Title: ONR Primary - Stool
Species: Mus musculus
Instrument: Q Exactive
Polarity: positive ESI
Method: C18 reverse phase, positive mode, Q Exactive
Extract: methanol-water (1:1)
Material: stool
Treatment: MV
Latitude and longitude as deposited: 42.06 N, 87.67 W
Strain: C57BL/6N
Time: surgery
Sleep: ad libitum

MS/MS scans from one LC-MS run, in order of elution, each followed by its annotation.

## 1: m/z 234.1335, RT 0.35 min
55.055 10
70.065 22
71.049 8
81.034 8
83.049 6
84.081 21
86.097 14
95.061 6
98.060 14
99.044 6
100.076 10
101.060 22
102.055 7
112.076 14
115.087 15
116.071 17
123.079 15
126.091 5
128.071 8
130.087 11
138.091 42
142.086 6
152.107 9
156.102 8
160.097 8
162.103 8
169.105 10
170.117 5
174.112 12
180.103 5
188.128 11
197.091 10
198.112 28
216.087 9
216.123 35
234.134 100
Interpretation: C10H20NO5+; most likely C10H19NO5 as [M+H]+. No structure assigned.

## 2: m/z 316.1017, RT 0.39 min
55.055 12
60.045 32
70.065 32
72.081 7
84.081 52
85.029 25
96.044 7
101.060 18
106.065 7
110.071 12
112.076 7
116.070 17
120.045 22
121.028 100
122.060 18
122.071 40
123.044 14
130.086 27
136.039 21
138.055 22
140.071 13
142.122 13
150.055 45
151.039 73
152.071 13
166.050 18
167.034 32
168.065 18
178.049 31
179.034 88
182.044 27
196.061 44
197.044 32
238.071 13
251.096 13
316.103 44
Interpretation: Tentative composition C13H18NO8+.
Structure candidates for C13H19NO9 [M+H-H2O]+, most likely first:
5-N-Acetyl-9-O-acetyl-2-deoxy-2,3-didehydro-neuraminic acid, CC(=O)NC1C(O)C=C(C(=O)O)OC1C(O)C(O)COC(C)=O, p=12%
not listed, p=88%

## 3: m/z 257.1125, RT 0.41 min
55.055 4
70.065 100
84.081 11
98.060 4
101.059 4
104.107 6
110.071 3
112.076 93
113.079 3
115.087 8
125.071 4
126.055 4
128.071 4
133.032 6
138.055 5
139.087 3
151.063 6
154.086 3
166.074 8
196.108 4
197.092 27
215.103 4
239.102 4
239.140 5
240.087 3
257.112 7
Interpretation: Ion formula C11H17N2O5+; adduct and structure open. Likely class: Carboxylic acids and derivatives.

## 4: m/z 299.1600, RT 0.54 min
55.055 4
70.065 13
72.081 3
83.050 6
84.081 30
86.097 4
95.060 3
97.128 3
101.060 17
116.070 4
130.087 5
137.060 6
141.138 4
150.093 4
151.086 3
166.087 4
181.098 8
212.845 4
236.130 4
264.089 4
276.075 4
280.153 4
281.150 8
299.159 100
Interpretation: Ion formula C14H23N2O5+; adduct and structure open. Another ion of the same compound would help confirm this.

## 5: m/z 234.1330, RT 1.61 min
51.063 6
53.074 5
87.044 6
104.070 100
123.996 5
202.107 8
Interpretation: C10H20NO5+; most likely C10H19NO5 as [M+H]+. No structure assigned. Likely class: Carboxylic acids and derivatives.
Structure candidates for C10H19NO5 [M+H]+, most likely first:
Hopantenic acid, CC(C)(CO)C(O)C(=O)NCCCC(=O)O, p=21%
not listed, p=79%

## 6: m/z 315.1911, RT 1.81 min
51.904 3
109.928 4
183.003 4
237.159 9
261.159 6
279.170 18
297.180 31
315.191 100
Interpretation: Ion formula C15H27N2O5+; adduct and structure open.

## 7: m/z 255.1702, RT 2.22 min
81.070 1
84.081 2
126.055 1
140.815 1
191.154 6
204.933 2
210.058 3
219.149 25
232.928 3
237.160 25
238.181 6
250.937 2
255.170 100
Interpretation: Ion formula C13H23N2O3+; adduct and structure open.

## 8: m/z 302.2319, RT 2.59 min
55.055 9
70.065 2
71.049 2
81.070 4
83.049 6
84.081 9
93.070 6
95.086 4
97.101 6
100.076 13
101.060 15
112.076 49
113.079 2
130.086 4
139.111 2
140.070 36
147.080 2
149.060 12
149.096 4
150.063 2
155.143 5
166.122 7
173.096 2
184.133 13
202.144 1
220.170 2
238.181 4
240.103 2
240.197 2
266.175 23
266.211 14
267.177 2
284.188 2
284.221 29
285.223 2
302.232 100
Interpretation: Tentative composition C16H32NO4+.
